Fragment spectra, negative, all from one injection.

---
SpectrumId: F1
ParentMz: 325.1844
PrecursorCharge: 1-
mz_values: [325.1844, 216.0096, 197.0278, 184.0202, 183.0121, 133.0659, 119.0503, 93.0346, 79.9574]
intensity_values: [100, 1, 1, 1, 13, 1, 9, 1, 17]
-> Composition C18H29O3S-; not identified further. Likely class: Benzene and substituted derivatives. Elutes at 0.6 min. Collision energy 77.
Peak assignments: 93.0346 C6H5O- | 119.0503 C8H7O- | 183.0121 C8H7O3S- | 197.0278 C9H9O3S- | 325.1844 C18H29O3S- precursor

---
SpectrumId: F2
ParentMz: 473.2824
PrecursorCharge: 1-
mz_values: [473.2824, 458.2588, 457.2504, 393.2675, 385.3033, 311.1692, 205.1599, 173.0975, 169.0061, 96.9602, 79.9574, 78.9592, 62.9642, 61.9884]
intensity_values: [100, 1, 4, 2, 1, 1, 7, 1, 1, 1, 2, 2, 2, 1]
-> Ion C28H42O4P-, likely [M-H]- of C28H43O4P; structure open. Likely class: Organic phosphoric acids and derivatives. Elutes at 0.6 min. Collision energy 77.
Possible structures for C28H43O4P [M-H]- (probability): bis(2,4-ditert-butylphenyl) hydrogen phosphate, CC(C)(C)c1ccc(OP(=O)(O)Oc2ccc(C(C)(C)C)cc2C(C)(C)C)c(C(C)(C)C)c1 0.46 | bis(3,5-ditert-butyl-4-hydroxyphenyl)phosphinic acid, CC(C)(C)c1cc(P(=O)(O)c2cc(C(C)(C)C)c(O)c(C(C)(C)C)c2)cc(C(C)(C)C)c1O 0.09 | CC(C)(C)CC(C)(C)c1ccc(OP(=O)(O)Oc2ccc(C(C)(C)CC(C)(C)C)cc2)cc1 0.06 | bis(3,5-ditert-butylphenyl) hydrogen phosphate, CC(C)(C)c1cc(OP(=O)(O)Oc2cc(C(C)(C)C)cc(C(C)(C)C)c2)cc(C(C)(C)C)c1 0.03 | something else 0.36
Peak assignments: 78.9592 O3P- | 169.0061 C7H6O3P- | 173.0975 C12H13O- | 205.1599 C14H21O- | 457.2504 C27H38O4P- loss of CH4 | 473.2824 C28H42O4P- precursor

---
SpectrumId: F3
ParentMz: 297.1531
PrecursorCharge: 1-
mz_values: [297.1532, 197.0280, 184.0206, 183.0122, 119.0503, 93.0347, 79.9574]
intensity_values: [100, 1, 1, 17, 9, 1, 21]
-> Composition C16H25O3S-; not identified further. Likely class: Benzene and substituted derivatives. Elutes at 0.6 min. Collision energy 77.
Peak assignments: 93.0347 C6H5O- | 119.0503 C8H7O- | 183.0122 C8H7O3S- | 197.0280 C9H9O3S- | 297.1532 C16H25O3S- precursor

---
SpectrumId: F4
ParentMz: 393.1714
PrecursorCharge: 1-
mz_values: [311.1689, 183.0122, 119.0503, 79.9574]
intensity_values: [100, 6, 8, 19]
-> Ion C19H30NaO5S-, likely [M-H+HCOONa]- of C18H30O3S; structure open. Likely class: Benzene and substituted derivatives. This ion alone may not settle the call. Elutes at 0.6 min. Collision energy 77.
Peak assignments: 119.0503 C8H7O- | 183.0122 C8H7O3S- | 311.1689 C17H27O3S- loss of C2H3NaO2

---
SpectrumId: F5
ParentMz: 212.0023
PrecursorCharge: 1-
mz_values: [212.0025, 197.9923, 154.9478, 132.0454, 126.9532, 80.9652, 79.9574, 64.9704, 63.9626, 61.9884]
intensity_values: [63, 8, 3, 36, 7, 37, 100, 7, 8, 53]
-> Composition C8H6NO4S-; not identified further. Likely class: Organic sulfuric acids and derivatives. Elutes at 0.6 min. Collision energy 77.
Peak assignments: 64.9704 HO2S- | 80.9652 HO3S- | 132.0454 C8H6NO- loss of SO3 | 212.0025 C8H6NO4S- precursor

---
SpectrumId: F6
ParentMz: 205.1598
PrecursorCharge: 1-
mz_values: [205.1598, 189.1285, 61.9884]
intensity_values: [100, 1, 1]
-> Composition C14H21O-; not identified further. Elutes at 0.6 min. Collision energy 77.
Peak assignments: 189.1285 C13H17O- loss of CH4 | 205.1598 C14H21O- precursor

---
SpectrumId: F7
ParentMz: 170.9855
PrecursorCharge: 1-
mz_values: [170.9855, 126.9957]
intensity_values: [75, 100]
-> Ion C7H4ClO3-, likely [M-H]- of C7H5ClO3; structure open. Likely class: Benzene and substituted derivatives. Elutes at 0.6 min. Collision energy 77.
Possible structures for C7H5ClO3 [M-H]- (probability): 5-chlorosalicylic acid, O=C(O)c1cc(Cl)ccc1O 0.29 | 4-Chlorosalicylic acid, O=C(O)c1ccc(Cl)cc1O 0.06 | 3-chloro-2-hydroxybenzoic acid, O=C(O)c1cccc(Cl)c1O 0.05 | something else 0.60
Peak assignments: 126.9957 C6H4ClO- loss of CO2 | 170.9855 C7H4ClO3- precursor

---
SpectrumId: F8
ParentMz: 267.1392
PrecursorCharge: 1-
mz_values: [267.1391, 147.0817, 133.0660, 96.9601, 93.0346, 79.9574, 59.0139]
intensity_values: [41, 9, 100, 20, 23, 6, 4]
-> Composition C18H19O2-; not identified further. Elutes at 0.6 min. Collision energy 77.
Peak assignments: 59.0139 C2H3O2- | 93.0346 C6H5O- | 133.0660 C9H9O- | 147.0817 C10H11O- | 267.1391 C18H19O2- precursor

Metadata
Organism or sample type: Mus musculus
Mass spectrometer: Thermo orbitrap exploris 240
Genotype: control (empty vector)
Time: 6 h
Treatment: 13C-labelled BCAA (Leu, Ile, Val) tracer
Material: differentiated brown adipocytes
Run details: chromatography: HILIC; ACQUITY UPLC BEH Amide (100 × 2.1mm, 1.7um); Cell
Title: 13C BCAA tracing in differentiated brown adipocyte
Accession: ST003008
